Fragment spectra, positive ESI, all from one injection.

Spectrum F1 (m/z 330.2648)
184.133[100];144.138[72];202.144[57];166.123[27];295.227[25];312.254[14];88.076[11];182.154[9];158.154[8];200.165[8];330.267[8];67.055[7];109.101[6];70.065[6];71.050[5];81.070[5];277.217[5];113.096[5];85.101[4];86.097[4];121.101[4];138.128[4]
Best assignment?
Ion formula C18H36NO4+; adduct and structure open. Confidence 0.98. Retention 251 s.
Fragment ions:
330.267 precursor
312.254 C18H34NO3+ (loss of H2O)
295.227 C18H31O3+ (loss of H2O + NH3)
277.217 C18H29O2+ (loss of 2 H2O + NH3)
202.144 C10H20NO3+ (loss of C8H16O)
200.165 C11H22NO2+ (loss of C7H14O2)
184.133 C10H18NO2+ (loss of C8H18O2)
182.154 C11H20NO+ (loss of C7H16O3)
166.123 C10H16NO+ (loss of C8H20O3)
158.154 C9H20NO+ (loss of C9H16O3)
144.138 C8H18NO+ (loss of C10H18O3)
113.096 C7H13O+
109.101 C8H13+
88.076 C4H10NO+
85.101 C6H13+
81.070 C6H9+
71.050 C4H7O+
70.065 C4H8N+
67.055 C5H7+

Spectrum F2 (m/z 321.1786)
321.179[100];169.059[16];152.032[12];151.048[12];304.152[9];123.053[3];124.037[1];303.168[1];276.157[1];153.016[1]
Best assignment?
Likely formula C15H26N2O4 ([M+Na]+, ion C15H26N2NaO4+). Class: Carboxylic acids and derivatives. Confidence 0.99. Retention 251 s.
Fragment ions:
321.179 precursor
304.152 C15H23NNaO4+ (loss of NH3)
303.168 C15H24N2NaO3+ (loss of H2O)
276.157 C14H23NNaO3+ (loss of CH3NO)
169.059 C5H10N2NaO3+ (loss of C10H16O)
152.032 C5H7NNaO3+ (loss of C10H19NO)
151.048 C5H8N2NaO2+ (loss of C10H18O2)
124.037 C4H7NNaO2+ (loss of C11H19NO2)
123.053 C4H8N2NaO+ (loss of C11H18O3)

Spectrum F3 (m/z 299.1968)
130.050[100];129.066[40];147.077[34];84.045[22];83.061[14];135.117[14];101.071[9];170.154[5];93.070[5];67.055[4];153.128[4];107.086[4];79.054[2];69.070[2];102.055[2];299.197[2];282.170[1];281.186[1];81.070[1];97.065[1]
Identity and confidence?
Ion formula C15H27N2O4+; adduct and structure open. Class: Carboxylic acids and derivatives. Confidence 1.00. Retention 253 s.
Fragment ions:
299.197 precursor
170.154 C10H20NO+ (loss of C5H7NO3)
153.128 C10H17O+ (loss of C5H10N2O3)
147.077 C5H11N2O3+ (loss of C10H16O)
135.117 C10H15+ (loss of C5H12N2O4)
130.050 C5H8NO3+ (loss of C10H19NO)
129.066 C5H9N2O2+ (loss of C10H18O2)
107.086 C8H11+ (loss of C7H16N2O4)
101.071 C4H9N2O+ (loss of C11H18O3)
93.070 C7H9+
84.045 C4H6NO+
83.061 C4H7N2+
67.055 C5H7+

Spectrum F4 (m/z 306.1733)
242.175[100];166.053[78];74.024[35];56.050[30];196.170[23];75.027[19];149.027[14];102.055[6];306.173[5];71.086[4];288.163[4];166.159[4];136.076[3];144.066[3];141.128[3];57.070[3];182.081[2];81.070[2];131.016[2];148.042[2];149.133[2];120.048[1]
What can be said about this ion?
Likely formula C14H27NO4S ([M+H]+, ion C14H28NO4S+). Class: Carboxylic acids and derivatives. Confidence 0.99. Retention 253 s.
Fragment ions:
306.173 precursor
242.175 C13H24NO3+ (loss of CH4OS)
196.170 C12H22NO+ (loss of C2H6O3S)
166.053 C5H12NO3S+ (loss of C9H16O)
149.027 C5H9O3S+ (loss of C9H19NO)
102.055 C4H8NO2+
75.027 C3H7S+
74.024 C2H4NO2+
56.050 C3H6N+
Possible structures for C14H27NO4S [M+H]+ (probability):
CCCCCCCCC(=O)NC(CCS(C)=O)C(=O)O (in silico) (17%)
none of these (83%)

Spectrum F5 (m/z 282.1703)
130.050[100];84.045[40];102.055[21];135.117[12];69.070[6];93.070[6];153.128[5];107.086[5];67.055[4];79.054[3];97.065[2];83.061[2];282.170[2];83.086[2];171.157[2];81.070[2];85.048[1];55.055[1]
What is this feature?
Ion formula C15H24NO4+; adduct and structure open. Class: Carboxylic acids and derivatives. Confidence 1.00. Retention 253 s.
Fragment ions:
282.170 precursor
153.128 C10H17O+ (loss of C5H7NO3)
135.117 C10H15+ (loss of C5H9NO4)
130.050 C5H8NO3+ (loss of C10H16O)
107.086 C8H11+ (loss of C7H13NO4)
102.055 C4H8NO2+ (loss of C11H16O2)
93.070 C7H9+ (loss of C8H15NO4)
84.045 C4H6NO+ (loss of C11H18O3)
69.070 C5H9+
67.055 C5H7+

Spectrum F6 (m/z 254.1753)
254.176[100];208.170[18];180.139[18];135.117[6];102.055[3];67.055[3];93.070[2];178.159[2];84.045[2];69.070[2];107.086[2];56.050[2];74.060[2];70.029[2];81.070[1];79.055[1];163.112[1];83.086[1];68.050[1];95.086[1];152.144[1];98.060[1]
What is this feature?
Ion formula C14H24NO3+; adduct and structure open. Class: Carboxylic acids and derivatives. Confidence 0.97. Retention 255 s.
Fragment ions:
254.176 precursor
208.170 C13H22NO+ (loss of CH2O2)
180.139 C11H18NO+ (loss of C3H6O2)
178.159 C12H20N+ (loss of C2H4O3)
163.112 C11H15O+ (loss of C3H9NO2)
152.144 C10H18N+ (loss of C4H6O3)
135.117 C10H15+ (loss of C4H9NO3)
107.086 C8H11+ (loss of C6H13NO3)
102.055 C4H8NO2+ (loss of C10H16O)
95.086 C7H11+ (loss of C7H13NO3)
93.070 C7H9+ (loss of C7H15NO3)
84.045 C4H6NO+ (loss of C10H18O2)
83.086 C6H11+ (loss of C8H13NO3)
81.070 C6H9+ (loss of C8H15NO3)
79.055 C6H7+ (loss of C8H17NO3)
74.060 C3H8NO+ (loss of C11H16O2)
70.029 C3H4NO+ (loss of C11H20O2)
69.070 C5H9+ (loss of C9H15NO3)
68.050 C4H6N+ (loss of C10H18O3)
67.055 C5H7+ (loss of C9H17NO3)
56.050 C3H6N+ (loss of C11H18O3)
Possible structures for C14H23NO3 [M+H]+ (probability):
CC(C)C1CC(C2CC(C(C)C)C(=O)O2)NC1=O (7%)
none of these (93%)

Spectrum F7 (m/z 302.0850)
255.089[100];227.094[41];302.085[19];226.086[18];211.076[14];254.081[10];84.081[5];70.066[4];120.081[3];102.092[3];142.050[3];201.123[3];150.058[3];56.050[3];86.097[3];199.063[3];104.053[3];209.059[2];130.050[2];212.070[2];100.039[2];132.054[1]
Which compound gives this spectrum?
C16H16NO3S+ fits the precursor and fragments; [M+H]+ of C16H15NO3S. Structure not assigned. Retention 259 s.
Fragment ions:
302.085 precursor
255.089 C15H13NO3+•
254.081 C15H12NO3+ (loss of CH4S)
227.094 C14H13NO2+•
226.086 C14H12NO2+ (loss of C2H4OS)
211.076 C14H11O2+ (loss of C2H5NOS)
84.081 C5H10N+

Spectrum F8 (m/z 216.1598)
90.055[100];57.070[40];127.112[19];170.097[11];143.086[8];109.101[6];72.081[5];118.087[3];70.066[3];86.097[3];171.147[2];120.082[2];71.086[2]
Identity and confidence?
Likely formula C11H21NO3 ([M+H]+, ion C11H22NO3+). Class: Carboxylic acids and derivatives. Confidence 0.98. Retention 260 s.
Fragment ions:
127.112 C8H15O+ (loss of C3H7NO2)
109.101 C8H13+ (loss of C3H9NO3)
90.055 C3H8NO2+ (loss of C8H14O)
72.081 C4H10N+ (loss of C7H12O3)
57.070 C4H9+ (loss of C7H13NO3)
Possible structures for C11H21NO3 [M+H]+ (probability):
Ala-C8:0, CCCCCCCC(=O)NC(C)C(=O)O (30%)
none of these (70%)

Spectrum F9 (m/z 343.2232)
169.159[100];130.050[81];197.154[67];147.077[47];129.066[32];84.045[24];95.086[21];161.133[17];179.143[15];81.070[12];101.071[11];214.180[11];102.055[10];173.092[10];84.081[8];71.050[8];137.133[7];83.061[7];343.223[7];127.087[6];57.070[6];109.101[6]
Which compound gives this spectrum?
Likely formula C17H30N2O5 ([M+H]+, ion C17H31N2O5+). Class: Carboxylic acids and derivatives. Confidence 0.95. Retention 260 s.
Fragment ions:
343.223 precursor
214.180 C12H24NO2+ (loss of C5H7NO3)
197.154 C12H21O2+ (loss of C5H10N2O3)
179.143 C12H19O+ (loss of C5H12N2O4)
173.092 C7H13N2O3+ (loss of C10H18O2)
169.159 C11H21O+ (loss of C6H10N2O4)
161.133 C12H17+ (loss of C5H14N2O5)
147.077 C5H11N2O3+ (loss of C12H20O2)
137.133 C10H17+
130.050 C5H8NO3+
129.066 C5H9N2O2+
127.087 C6H11N2O+
109.101 C8H13+
102.055 C4H8NO2+
101.071 C4H9N2O+
95.086 C7H11+
84.081 C5H10N+
84.045 C4H6NO+
83.061 C4H7N2+
81.070 C6H9+
71.050 C4H7O+
57.070 C4H9+

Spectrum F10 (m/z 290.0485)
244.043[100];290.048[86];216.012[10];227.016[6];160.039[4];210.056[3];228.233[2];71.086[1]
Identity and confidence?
Likely formula C14H11NO4S ([M+H]+, ion C14H12NO4S+). Confidence 0.87. Retention 261 s.
Fragment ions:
290.048 precursor
244.043 C13H10NO2S+ (loss of CH2O2)
227.016 C13H7O2S+ (loss of CH5NO2)
216.012 C11H6NO2S+ (loss of C3H6O2)
160.039 C9H6NO2+ (loss of C5H6O2S)

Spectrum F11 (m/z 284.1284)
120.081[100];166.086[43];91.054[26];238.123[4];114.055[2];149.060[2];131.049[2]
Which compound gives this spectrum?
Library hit: O=C(Cc1ccccc1)NC(Cc1ccccc1)C(=O)O; C17H17NO3; [M+H]+. (Organic acids and derivatives > Carboxylic acids and derivatives). Retention 262 s.
Fragment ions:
238.123 C16H16NO+ (loss of CH2O2)
166.086 C9H12NO2+ (loss of C8H6O)
149.060 C9H9O2+ (loss of C8H9NO)
131.049 C9H7O+ (loss of C8H11NO2)
120.081 C8H10N+ phenylalanine immonium
91.054 C7H7+ benzyl/tropylium

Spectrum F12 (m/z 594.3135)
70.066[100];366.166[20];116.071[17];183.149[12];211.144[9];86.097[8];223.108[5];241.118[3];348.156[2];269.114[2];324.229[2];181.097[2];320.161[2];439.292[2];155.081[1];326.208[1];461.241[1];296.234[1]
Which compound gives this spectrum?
Likely formula C28H43N5O9 ([M+H]+, ion C28H44N5O9+). Confidence 0.91. Retention 263 s.
Fragment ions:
366.166 C17H24N3O6+
223.108 C11H15N2O3+
211.144 C11H19N2O2+
183.149 C10H19N2O+
116.071 C5H10NO2+
86.097 C5H12N+
70.066 C4H8N+

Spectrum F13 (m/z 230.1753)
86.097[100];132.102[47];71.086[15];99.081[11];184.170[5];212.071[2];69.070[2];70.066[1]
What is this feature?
Likely formula C12H23NO3 ([M+H]+, ion C12H24NO3+). Class: Carboxylic acids and derivatives. Confidence 0.99. Retention 263 s.
Fragment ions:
184.170 C11H22NO+ (loss of CH2O2)
132.102 C6H14NO2+ (loss of C6H10O)
99.081 C6H11O+ (loss of C6H13NO2)
86.097 C5H12N+ (loss of C7H12O3)
71.086 C5H11+ (loss of C7H13NO3)

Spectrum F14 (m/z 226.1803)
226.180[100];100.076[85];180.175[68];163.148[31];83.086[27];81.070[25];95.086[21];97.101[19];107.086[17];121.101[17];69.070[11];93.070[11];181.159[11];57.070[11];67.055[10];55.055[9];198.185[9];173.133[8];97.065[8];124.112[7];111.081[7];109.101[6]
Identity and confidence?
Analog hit: FA 13:1;O2 | [M+H-H2O]+ | delta -0.9840 | +HN -O. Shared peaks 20, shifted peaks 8. That gives C13H24NO2+. Treat the relationship as a lead only. Retention 263 s.
Fragment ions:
226.180 precursor
181.159 C12H21O+ (loss of CH3NO)
180.175 C12H22N+ (loss of CH2O2)
163.148 C12H19+ (loss of CH5NO2)
124.112 C8H14N+ (loss of C5H10O2)
121.101 C9H13+ (loss of C4H11NO2)
111.081 C7H11O+ (loss of C6H13NO)
109.101 C8H13+ (loss of C5H11NO2)
107.086 C8H11+ (loss of C5H13NO2)
100.076 C5H10NO+ (loss of C8H14O)
97.101 C7H13+ (loss of C6H11NO2)
97.065 C6H9O+ (loss of C7H15NO)
95.086 C7H11+ (loss of C6H13NO2)
93.070 C7H9+ (loss of C6H15NO2)
83.086 C6H11+ (loss of C7H13NO2)
81.070 C6H9+ (loss of C7H15NO2)
69.070 C5H9+ (loss of C8H15NO2)
67.055 C5H7+ (loss of C8H17NO2)
57.070 C4H9+ (loss of C9H15NO2)
55.055 C4H7+ (loss of C9H17NO2)

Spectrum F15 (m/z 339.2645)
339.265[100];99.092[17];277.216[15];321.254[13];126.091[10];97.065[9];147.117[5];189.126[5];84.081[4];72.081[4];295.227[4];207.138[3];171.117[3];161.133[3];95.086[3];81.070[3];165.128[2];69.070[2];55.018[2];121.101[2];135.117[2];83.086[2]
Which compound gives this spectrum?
Tentative composition C19H35N2O3+. Confidence 0.69. Retention 264 s.
Fragment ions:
339.265 precursor
321.254 C19H33N2O2+ (loss of H2O)
295.227 C18H31O3+ (loss of CH4N2)
277.216 C18H29O2+ (loss of CH6N2O)
207.138 C13H19O2+ (loss of C6H16N2O)
171.117 C13H15+ (loss of C6H20N2O3)
165.128 C11H17O+ (loss of C8H18N2O2)
161.133 C12H17+ (loss of C7H18N2O3)
147.117 C11H15+ (loss of C8H20N2O3)
135.117 C10H15+
126.091 C7H12NO+
121.101 C9H13+
99.092 C5H11N2+
97.065 C6H9O+
95.086 C7H11+
84.081 C5H10N+
83.086 C6H11+
81.070 C6H9+
72.081 C4H10N+
69.070 C5H9+
55.018 C3H3O+

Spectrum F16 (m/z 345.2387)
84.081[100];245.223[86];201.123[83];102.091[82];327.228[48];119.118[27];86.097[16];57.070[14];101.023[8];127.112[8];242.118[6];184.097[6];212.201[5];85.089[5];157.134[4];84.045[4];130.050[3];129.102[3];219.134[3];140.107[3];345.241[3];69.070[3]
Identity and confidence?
Likely formula C17H32N2O5 ([M+H]+, ion C17H33N2O5+). Confidence 0.96. Retention 264 s.
Fragment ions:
345.241 precursor
327.228 C17H31N2O4+ (loss of H2O)
245.223 C13H29N2O2+ (loss of C4H4O3)
212.201 C13H26NO+ (loss of C4H7NO4)
201.123 C9H17N2O3+ (loss of C8H16O2)
184.097 C9H14NO3+ (loss of C8H19NO2)
157.134 C8H17N2O+ (loss of C9H16O4)
127.112 C8H15O+
119.118 C5H15N2O+
102.091 C5H12NO+
101.023 C4H5O3+
86.097 C5H12N+
84.081 C5H10N+
57.070 C4H9+

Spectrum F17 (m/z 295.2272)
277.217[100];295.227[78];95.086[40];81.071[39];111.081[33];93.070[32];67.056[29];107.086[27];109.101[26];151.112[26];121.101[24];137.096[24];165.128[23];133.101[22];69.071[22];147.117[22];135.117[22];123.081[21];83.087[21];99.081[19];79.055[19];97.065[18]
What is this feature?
Ion formula C18H31O3+; adduct and structure open. Confidence 1.00. Retention 265 s.
Fragment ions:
295.227 precursor
277.217 C18H29O2+ (loss of H2O)
165.128 C11H17O+ (loss of C7H14O2)
151.112 C10H15O+ (loss of C8H16O2)
147.117 C11H15+ (loss of C7H16O3)
137.096 C9H13O+ (loss of C9H18O2)
135.117 C10H15+ (loss of C8H16O3)
133.101 C10H13+ (loss of C8H18O3)
123.081 C8H11O+ (loss of C10H20O2)
121.101 C9H13+ (loss of C9H18O3)
111.081 C7H11O+ (loss of C11H20O2)
109.101 C8H13+ (loss of C10H18O3)
107.086 C8H11+ (loss of C10H20O3)
99.081 C6H11O+ (loss of C12H20O2)
97.065 C6H9O+ (loss of C12H22O2)
95.086 C7H11+
93.070 C7H9+

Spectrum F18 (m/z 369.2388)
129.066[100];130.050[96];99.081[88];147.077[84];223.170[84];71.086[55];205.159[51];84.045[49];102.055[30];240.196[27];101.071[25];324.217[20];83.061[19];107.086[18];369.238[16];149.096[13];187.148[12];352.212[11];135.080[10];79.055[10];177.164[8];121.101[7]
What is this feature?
Ion formula C19H33N2O5+; adduct and structure open. Class: Carboxylic acids and derivatives. Confidence 0.99. Retention 267 s.
Fragment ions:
369.238 precursor
352.212 C19H30NO5+ (loss of NH3)
324.217 C18H30NO4+ (loss of CH3NO)
240.196 C14H26NO2+ (loss of C5H7NO3)
223.170 C14H23O2+ (loss of C5H10N2O3)
205.159 C14H21O+ (loss of C5H12N2O4)
187.148 C14H19+ (loss of C5H14N2O5)
177.164 C13H21+ (loss of C6H12N2O5)
149.096 C10H13O+
147.077 C5H11N2O3+
135.080 C9H11O+
130.050 C5H8NO3+
129.066 C5H9N2O2+
121.101 C9H13+
107.086 C8H11+
102.055 C4H8NO2+
101.071 C4H9N2O+
99.081 C6H11O+
84.045 C4H6NO+
83.061 C4H7N2+
79.055 C6H7+
71.086 C5H11+

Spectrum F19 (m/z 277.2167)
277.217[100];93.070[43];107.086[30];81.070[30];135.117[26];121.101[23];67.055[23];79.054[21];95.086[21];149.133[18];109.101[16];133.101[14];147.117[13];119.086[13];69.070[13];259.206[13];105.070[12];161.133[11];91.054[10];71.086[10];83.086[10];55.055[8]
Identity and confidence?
Ion formula C18H29O2+; adduct and structure open. Confidence 1.00. Retention 267 s.
Fragment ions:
277.217 precursor
259.206 C18H27O+ (loss of H2O)
161.133 C12H17+ (loss of C6H12O2)
149.133 C11H17+ (loss of C7H12O2)
147.117 C11H15+ (loss of C7H14O2)
135.117 C10H15+ (loss of C8H14O2)
133.101 C10H13+ (loss of C8H16O2)
121.101 C9H13+ (loss of C9H16O2)
119.086 C9H11+ (loss of C9H18O2)
109.101 C8H13+ (loss of C10H16O2)
107.086 C8H11+ (loss of C10H18O2)
105.070 C8H9+ (loss of C10H20O2)
95.086 C7H11+ (loss of C11H18O2)
93.070 C7H9+ (loss of C11H20O2)
91.054 C7H7+ (loss of C11H22O2)
83.086 C6H11+ (loss of C12H18O2)
81.070 C6H9+ (loss of C12H20O2)
79.054 C6H7+ (loss of C12H22O2)
71.086 C5H11+
69.070 C5H9+
67.055 C5H7+
55.055 C4H7+

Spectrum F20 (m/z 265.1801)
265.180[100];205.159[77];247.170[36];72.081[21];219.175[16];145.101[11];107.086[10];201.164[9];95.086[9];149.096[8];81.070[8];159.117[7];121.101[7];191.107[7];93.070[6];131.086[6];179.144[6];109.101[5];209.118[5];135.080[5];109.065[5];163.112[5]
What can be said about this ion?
Ion formula C16H25O3+; adduct and structure open. Confidence 1.00. Retention 268 s.
Fragment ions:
265.180 precursor
247.170 C16H23O2+ (loss of H2O)
219.175 C15H23O+ (loss of CH2O2)
209.118 C12H17O3+ (loss of C4H8)
205.159 C14H21O+ (loss of C2H4O2)
201.164 C15H21+ (loss of CH2O2 + H2O)
191.107 C12H15O2+ (loss of C4H10O)
179.144 C12H19O+ (loss of C4H6O2)
163.112 C11H15O+ (loss of C5H10O2)
159.117 C12H15+ (loss of C4H10O3)
149.096 C10H13O+ (loss of C6H12O2)
145.101 C11H13+ (loss of C5H12O3)
135.080 C9H11O+ (loss of C7H14O2)
131.086 C10H11+ (loss of C6H14O3)
121.101 C9H13+ (loss of C7H12O3)
109.101 C8H13+ (loss of C8H12O3)
109.065 C7H9O+ (loss of C9H16O2)
107.086 C8H11+ (loss of C8H14O3)
95.086 C7H11+ (loss of C9H14O3)
93.070 C7H9+ (loss of C9H16O3)
81.070 C6H9+ (loss of C10H16O3)

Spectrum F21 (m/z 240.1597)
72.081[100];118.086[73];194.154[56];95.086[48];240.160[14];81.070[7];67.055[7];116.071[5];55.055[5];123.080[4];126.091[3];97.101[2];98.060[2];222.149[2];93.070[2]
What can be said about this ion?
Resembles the [M+H]+ spectrum of FA 8:2 amide of leucine (m/z 254.1751); the precursor differs by -CH2. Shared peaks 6, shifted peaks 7. Likely C13H21NO3, observed as [M+H]+. Suggests one CH2 fewer (demethylated form or lower homolog). Retention 268 s.
Fragment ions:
240.160 precursor
222.149 C13H20NO2+ (loss of H2O)
194.154 C12H20NO+ (loss of CH2O2)
126.091 C7H12NO+ (loss of C6H10O2)
123.080 C8H11O+ (loss of C5H11NO2)
118.086 C5H12NO2+ (loss of C8H10O)
116.071 C5H10NO2+ (loss of C8H12O)
97.101 C7H13+ (loss of C6H9NO3)
95.086 C7H11+ (loss of C6H11NO3)
93.070 C7H9+ (loss of C6H13NO3)
81.070 C6H9+ (loss of C7H13NO3)
72.081 C4H10N+ (loss of C9H12O3)
67.055 C5H7+ (loss of C8H15NO3)
55.055 C4H7+ (loss of C9H15NO3)

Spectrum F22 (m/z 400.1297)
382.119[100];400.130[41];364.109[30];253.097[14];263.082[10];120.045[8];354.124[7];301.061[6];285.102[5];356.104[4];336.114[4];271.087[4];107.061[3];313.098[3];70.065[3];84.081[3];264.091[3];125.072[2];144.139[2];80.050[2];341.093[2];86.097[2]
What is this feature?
Likely formula C23H17N3O4 ([M+H]+, ion C23H18N3O4+). Confidence 0.77. Retention 268 s.
Fragment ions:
400.130 precursor
382.119 C23H16N3O3+ (loss of H2O)
364.109 C23H14N3O2+ (loss of 2 H2O)
356.104 C21H14N3O3+ (loss of C2H4O)
354.124 C22H16N3O2+ (loss of CH2O2)
285.102 C19H13N2O+ (loss of C4H5NO3)
263.082 C16H11N2O2+ (loss of C7H7NO2)
253.097 C15H13N2O2+ (loss of C8H5NO2)
120.045 C7H6NO+

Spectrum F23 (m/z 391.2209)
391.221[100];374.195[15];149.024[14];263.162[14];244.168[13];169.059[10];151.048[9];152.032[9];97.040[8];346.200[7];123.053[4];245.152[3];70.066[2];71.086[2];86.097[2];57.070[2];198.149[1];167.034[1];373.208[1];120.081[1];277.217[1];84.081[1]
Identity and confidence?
Likely formula C19H32N2O5 ([M+Na]+, ion C19H32N2NaO5+). Confidence 0.98. Retention 268 s.
Fragment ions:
391.221 precursor
374.195 C19H29NNaO5+ (loss of NH3)
346.200 C18H29NNaO4+ (loss of CH3NO)
277.217 C18H29O2+ (loss of CH3N2NaO3)
263.162 C14H24NaO3+ (loss of C5H8N2O2)
245.152 C14H22NaO2+ (loss of C5H10N2O3)
244.168 C14H23NNaO+ (loss of C5H9NO4)
198.149 C11H20NO2+ (loss of C8H12NNaO3)
169.059 C5H10N2NaO3+
167.034 C8H7O4+
152.032 C5H7NNaO3+
151.048 C5H8N2NaO2+
149.024 C8H5O3+
123.053 C4H8N2NaO+
120.081 C8H10N+
97.040 C4H5N2O+
86.097 C5H12N+
84.081 C5H10N+
71.086 C5H11+
70.066 C4H8N+
57.070 C4H9+

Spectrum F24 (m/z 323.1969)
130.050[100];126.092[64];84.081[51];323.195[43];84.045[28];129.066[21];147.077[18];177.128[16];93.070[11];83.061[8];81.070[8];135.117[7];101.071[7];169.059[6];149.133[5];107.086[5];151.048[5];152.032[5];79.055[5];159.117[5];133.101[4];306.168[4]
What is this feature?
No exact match. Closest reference: FA 10:3 amide of glutamine ([M+H]+ 295.1652), shifted by +28.0313 (+C2H4). (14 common, 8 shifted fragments) Ion C17H27N2O4+, neutral C17H26N2O4. The link is tentative. Retention 269 s.
Fragment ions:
323.195 precursor
177.128 C12H17O+ (loss of C5H10N2O3)
159.117 C12H15+ (loss of C5H12N2O4)
149.133 C11H17+ (loss of C6H10N2O4)
147.077 C5H11N2O3+ (loss of C12H16O)
135.117 C10H15+ (loss of C7H12N2O4)
133.101 C10H13+ (loss of C7H14N2O4)
130.050 C5H8NO3+ (loss of C12H19NO)
129.066 C5H9N2O2+ (loss of C12H18O2)
107.086 C8H11+
101.071 C4H9N2O+
93.070 C7H9+
84.081 C5H10N+
84.045 C4H6NO+
83.061 C4H7N2+
81.070 C6H9+
79.055 C6H7+

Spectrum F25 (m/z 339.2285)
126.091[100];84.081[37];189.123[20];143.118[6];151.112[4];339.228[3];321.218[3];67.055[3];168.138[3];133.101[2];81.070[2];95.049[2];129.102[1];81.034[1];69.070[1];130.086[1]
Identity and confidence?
Likely formula C18H30N2O4 ([M+H]+, ion C18H31N2O4+). Class: Carboxylic acids and derivatives. Confidence 0.92. Retention 269 s.
Fragment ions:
339.228 precursor
189.123 C8H17N2O3+ (loss of C10H14O)
151.112 C10H15O+ (loss of C8H16N2O3)
143.118 C7H15N2O+ (loss of C11H16O3)
126.091 C7H12NO+
84.081 C5H10N+

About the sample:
Species named by the depositors: Bacteria
MS platform: Q Exactive
Preparation in this study: Methanol extraction of cultures; C18 reversed-phase UHPLC, Thermo Q Exactive, positive polarity data-dependent LC-MS/MS.
Strain: JB182
Dataset: Cheese culture extracts 20190516
Tags: cheese, bacteria, siderophore
